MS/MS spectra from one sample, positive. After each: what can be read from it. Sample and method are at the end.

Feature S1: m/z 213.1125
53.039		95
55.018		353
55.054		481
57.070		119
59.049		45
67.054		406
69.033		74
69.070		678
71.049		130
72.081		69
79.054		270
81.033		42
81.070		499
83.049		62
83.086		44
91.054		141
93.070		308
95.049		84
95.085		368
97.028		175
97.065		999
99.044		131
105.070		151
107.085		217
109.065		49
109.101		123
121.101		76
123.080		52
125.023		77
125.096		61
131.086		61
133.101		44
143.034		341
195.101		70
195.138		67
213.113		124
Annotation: Composition C11H17O4+; not identified further. Confidence 1.00. Elutes at 435 s.

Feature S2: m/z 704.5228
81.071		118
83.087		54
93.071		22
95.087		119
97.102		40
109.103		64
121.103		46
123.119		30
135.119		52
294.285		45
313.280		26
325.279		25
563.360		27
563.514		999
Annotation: Composition C38H75NO8P+; not identified further. Confidence 0.91. Elutes at 438 s.

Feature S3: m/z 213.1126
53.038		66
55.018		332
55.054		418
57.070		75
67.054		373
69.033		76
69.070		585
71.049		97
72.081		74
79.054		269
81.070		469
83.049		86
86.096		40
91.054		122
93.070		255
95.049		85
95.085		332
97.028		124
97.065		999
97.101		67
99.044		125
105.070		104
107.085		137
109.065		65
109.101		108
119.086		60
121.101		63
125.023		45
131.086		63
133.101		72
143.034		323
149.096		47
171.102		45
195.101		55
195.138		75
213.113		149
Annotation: Composition C11H17O4+; not identified further. Confidence 1.00. Elutes at 442 s.

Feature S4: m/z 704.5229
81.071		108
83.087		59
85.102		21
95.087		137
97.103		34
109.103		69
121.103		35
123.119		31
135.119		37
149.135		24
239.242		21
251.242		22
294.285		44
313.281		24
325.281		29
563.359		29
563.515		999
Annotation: Composition C38H75NO8P+; not identified further. Likely class: Glycerophospholipids. Confidence 0.91. Elutes at 444 s.

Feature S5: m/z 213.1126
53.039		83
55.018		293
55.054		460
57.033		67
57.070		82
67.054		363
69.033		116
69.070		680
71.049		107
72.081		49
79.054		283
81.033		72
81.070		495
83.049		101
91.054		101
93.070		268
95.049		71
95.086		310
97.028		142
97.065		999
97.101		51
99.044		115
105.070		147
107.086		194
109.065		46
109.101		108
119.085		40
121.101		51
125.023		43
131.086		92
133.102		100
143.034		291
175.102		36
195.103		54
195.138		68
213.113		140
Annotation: Fragments: 97.065 C6H9O+, 81.070 C6H9+, 69.070 C5H9+, 55.054 C4H7+. Composition C11H17O4+; not identified further. Confidence 1.00. Elutes at 448 s.

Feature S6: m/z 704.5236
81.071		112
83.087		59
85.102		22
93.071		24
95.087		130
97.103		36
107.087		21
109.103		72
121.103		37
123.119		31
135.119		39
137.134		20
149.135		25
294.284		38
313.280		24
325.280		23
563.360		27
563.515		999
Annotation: Composition C38H75NO8P+; not identified further. Confidence 0.91. Elutes at 451 s.

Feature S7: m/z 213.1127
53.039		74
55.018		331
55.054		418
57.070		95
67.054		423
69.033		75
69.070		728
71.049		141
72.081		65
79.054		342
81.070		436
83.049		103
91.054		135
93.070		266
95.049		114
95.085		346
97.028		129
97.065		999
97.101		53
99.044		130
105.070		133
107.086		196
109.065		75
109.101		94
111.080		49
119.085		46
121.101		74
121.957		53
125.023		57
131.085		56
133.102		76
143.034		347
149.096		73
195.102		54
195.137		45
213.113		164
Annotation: Peaks explained: 143.034 C6H7O4+, 97.065 C6H9O+, 81.070 C6H9+, 69.070 C5H9+, 67.054 C5H7+, 55.054 C4H7+. Composition C11H17O4+; not identified further. Confidence 1.00. Elutes at 452 s.

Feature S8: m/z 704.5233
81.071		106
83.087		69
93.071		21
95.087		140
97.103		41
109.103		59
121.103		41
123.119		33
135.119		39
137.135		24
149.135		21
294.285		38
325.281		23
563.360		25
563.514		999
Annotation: Composition C38H75NO8P+; not identified further. Confidence 0.91. Elutes at 454 s.

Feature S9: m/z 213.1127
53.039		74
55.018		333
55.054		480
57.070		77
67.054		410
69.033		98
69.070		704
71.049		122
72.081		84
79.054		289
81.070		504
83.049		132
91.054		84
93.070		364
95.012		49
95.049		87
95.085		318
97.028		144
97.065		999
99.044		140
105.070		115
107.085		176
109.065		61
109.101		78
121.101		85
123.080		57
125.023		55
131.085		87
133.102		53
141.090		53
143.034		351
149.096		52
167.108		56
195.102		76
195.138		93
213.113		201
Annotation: Composition C11H17O4+; not identified further. Confidence 1.00. Elutes at 457 s.

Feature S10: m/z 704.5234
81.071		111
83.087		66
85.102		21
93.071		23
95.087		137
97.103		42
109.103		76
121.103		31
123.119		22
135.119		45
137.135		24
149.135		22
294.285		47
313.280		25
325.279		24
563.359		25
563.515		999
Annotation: Composition C38H75NO8P+; not identified further. Confidence 0.91. Elutes at 457 s.

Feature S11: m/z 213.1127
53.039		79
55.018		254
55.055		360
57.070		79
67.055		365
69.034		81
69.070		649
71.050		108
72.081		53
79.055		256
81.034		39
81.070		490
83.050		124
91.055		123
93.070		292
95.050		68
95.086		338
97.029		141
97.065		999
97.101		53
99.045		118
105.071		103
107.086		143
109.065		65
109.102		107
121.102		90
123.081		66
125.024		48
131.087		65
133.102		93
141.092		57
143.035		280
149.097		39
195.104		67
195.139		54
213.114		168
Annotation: Assigned ions: 97.065 C6H9O+, 95.086 C7H11+, 81.070 C6H9+, 69.070 C5H9+, 67.055 C5H7+, 55.055 C4H7+. Composition C11H17O4+; not identified further. Confidence 1.00. Elutes at 461 s.

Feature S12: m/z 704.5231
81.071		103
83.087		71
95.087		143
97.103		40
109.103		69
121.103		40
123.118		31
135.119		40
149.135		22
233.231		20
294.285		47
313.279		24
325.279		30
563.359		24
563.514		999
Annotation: Composition C38H75NO8P+; not identified further. Confidence 0.91. Elutes at 464 s.

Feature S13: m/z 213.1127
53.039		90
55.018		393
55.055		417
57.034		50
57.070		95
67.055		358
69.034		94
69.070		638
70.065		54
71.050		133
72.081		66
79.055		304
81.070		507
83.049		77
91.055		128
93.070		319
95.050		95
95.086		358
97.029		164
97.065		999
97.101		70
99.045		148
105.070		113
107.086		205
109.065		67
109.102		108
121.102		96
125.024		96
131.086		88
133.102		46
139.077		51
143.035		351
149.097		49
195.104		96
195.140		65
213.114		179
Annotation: Assigned ions: 97.065 C6H9O+, 81.070 C6H9+, 69.070 C5H9+, 55.055 C4H7+. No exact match. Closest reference: 6-Pentyl-2H-pyran-2-one, CCCCCc1cccc(=O)o1 ([M+H]+ 167.1067), shifted by +46.0055 (+CH2O2). (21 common, 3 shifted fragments) Likely C11H16O4, observed as [M+H]+. The scaffold is a hypothesis. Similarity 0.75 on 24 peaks. Elutes at 471 s.

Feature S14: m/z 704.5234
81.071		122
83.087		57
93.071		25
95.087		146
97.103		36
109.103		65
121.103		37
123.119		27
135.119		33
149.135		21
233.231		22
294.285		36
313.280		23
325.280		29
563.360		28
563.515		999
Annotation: Composition C38H75NO8P+; not identified further. Confidence 0.91. Elutes at 472 s.

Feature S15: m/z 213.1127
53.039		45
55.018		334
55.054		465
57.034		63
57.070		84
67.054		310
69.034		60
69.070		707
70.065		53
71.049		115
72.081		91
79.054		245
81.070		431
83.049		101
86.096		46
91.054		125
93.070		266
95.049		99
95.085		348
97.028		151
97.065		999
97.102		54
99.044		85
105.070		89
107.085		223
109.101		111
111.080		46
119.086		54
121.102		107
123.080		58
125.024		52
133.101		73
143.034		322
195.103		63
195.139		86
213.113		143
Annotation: Composition C11H17O4+; not identified further. Confidence 1.00. Elutes at 475 s.

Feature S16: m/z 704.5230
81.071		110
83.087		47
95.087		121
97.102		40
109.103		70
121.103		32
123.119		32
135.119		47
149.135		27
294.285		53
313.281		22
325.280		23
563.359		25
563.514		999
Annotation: Composition C38H75NO8P+; not identified further. Confidence 0.91. Elutes at 485 s.

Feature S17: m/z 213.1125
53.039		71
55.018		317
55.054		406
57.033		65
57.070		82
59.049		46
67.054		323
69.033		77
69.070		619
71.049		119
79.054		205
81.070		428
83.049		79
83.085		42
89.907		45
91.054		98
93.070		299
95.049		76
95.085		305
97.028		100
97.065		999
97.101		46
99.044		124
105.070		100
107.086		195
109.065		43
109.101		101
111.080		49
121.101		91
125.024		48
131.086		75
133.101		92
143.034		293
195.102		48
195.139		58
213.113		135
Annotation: Composition C11H17O4+; not identified further. Confidence 1.00. Elutes at 485 s.

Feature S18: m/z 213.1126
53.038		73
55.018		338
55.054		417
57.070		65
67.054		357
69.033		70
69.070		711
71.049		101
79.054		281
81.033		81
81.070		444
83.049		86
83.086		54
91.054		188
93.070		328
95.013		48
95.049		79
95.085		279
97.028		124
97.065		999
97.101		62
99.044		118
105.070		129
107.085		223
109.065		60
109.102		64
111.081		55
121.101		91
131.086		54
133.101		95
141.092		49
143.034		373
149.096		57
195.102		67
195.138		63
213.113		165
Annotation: Fragment formulas: 97.065 C6H9O+, 81.070 C6H9+, 69.070 C5H9+. Composition C11H17O4+; not identified further. Confidence 1.00. Elutes at 491 s.

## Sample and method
MS platform: Orbitrap ID-X
Study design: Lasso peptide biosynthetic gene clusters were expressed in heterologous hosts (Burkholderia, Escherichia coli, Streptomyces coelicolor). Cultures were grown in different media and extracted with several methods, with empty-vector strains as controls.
Run details: run type: blank; method: Orbitrap ID-X LC-MS/MS
Title: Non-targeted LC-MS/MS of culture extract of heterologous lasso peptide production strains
